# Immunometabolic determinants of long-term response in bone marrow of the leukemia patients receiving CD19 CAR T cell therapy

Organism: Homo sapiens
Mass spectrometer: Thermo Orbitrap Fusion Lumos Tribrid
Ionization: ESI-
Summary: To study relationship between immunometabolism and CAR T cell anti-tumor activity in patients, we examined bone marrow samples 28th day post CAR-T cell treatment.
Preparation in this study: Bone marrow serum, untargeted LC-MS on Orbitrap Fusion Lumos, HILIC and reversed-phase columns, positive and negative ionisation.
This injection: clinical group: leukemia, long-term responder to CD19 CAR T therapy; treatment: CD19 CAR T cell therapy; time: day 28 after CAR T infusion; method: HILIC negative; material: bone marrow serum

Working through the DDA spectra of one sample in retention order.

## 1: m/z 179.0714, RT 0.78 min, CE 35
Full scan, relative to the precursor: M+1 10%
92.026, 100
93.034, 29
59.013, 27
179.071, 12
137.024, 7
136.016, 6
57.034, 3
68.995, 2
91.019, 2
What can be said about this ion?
[M-H]-, C10H12O3, CCCOC(=O)c1ccc(O)cc1, Propylparaben [level 2]

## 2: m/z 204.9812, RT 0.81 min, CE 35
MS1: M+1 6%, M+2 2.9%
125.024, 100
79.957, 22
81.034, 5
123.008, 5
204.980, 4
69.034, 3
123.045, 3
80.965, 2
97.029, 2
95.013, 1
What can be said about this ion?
Peaks explained: 125.024 C6H5O3-, 81.034 C5H5O-. Likely formula C6H6O6S ([M-H]-, ion C6H5O6S-). Class: Organic sulfuric acids and derivatives.
Possible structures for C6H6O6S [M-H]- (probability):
  Pyrogallol-2-O-sulfate, O=S(=O)(O)Oc1c(O)cccc1O 0.06
  4-hydroxycatechol sulfate, O=S(=O)(O)Oc1cc(O)ccc1O 0.06
  Pyrogallol-1-O-sulphate, O=S(=O)(O)Oc1cccc(O)c1O 0.04
  (3,4-dihydroxyphenyl) hydrogen sulfate, O=S(=O)(O)Oc1ccc(O)c(O)c1 (in silico) 0.04
  other 0.80

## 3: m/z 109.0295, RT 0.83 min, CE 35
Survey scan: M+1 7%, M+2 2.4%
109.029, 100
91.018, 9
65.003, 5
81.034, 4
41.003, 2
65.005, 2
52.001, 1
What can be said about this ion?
Fragments: 81.034 C5H5O-, 65.003 C4HO-, 41.003 C2HO-. Composition C6H5O2-; not identified further. Class: Phenols.

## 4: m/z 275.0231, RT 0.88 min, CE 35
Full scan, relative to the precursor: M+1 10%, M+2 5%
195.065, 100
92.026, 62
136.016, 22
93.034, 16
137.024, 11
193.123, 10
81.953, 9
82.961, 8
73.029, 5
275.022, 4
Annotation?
Peaks explained: 195.065 C10H11O4-, 137.024 C7H5O3-, 93.034 C6H5O-, 73.029 C3H5O2-. Likely formula C10H12O7S ([M-H]-, ion C10H11O7S-).
Possible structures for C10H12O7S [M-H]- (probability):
  COCCOC(=O)c1ccc(OS(=O)(=O)O)cc1 (in silico) 0.12
  other 0.88

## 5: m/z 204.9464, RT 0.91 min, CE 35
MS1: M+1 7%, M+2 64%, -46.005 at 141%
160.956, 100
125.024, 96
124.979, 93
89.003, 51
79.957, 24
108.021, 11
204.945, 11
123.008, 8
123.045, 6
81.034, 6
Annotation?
Composition C7H3Cl2O3-; not identified further. Class: Benzene and substituted derivatives.

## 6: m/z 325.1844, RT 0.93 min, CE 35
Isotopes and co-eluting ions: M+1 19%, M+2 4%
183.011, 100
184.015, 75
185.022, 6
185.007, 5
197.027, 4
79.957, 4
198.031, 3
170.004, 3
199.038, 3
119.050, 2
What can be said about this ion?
Likely formula C18H30O3S ([M-H]-, ion C18H29O3S-). Class: Benzene and substituted derivatives.
Possible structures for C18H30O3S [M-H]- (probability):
  4-dodecan-3-ylbenzenesulfonic acid, CCCCCCCCCC(CC)c1ccc(S(=O)(=O)O)cc1 0.07
  Dodecylbenzenesulfonic acid, CCCCCCCCCCCCc1ccc(S(=O)(=O)O)cc1 0.07
  4-dodecan-2-ylbenzenesulfonic acid, CCCCCCCCCCC(C)c1ccc(S(=O)(=O)O)cc1 0.06
  other 0.80

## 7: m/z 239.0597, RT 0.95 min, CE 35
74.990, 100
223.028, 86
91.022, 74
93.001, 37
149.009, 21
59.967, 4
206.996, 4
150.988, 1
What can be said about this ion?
Formula C8H16O6S ([M-H]-), rings plus double bonds: 1. No structure assigned.

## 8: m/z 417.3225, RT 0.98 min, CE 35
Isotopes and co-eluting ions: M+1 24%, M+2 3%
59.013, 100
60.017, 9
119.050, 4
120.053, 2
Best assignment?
Composition C23H45O6-; not identified further.

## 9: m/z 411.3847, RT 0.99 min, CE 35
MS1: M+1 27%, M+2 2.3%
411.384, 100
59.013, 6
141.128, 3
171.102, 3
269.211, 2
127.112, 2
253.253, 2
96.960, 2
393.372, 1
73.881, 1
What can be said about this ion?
Ion formula probably C26H51O3-.

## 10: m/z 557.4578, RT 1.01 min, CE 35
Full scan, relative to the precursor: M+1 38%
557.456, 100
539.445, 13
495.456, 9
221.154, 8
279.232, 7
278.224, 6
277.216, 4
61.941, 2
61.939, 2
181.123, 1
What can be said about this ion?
Fragment formulas: 539.445 C36H59O3-, 495.456 C35H59O-, 221.154 C14H21O2-. Composition C36H61O4-; not identified further. Class: Fatty Acyls.

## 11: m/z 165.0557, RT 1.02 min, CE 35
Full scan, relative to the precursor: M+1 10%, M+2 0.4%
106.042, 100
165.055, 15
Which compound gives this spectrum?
Composition C9H9O3-; not identified further. May be an in-source fragment.

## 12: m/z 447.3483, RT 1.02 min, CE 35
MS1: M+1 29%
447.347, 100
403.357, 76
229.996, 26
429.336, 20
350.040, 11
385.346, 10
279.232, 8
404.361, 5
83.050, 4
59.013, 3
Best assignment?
Peaks explained: 429.336 C28H45O3-, 403.357 C27H47O2-, 385.346 C27H45O-, 279.232 C18H31O2-, 83.050 C5H7O-, 59.013 C2H3O2-. Likely formula C28H48O4 ([M-H]-, ion C28H47O4-).
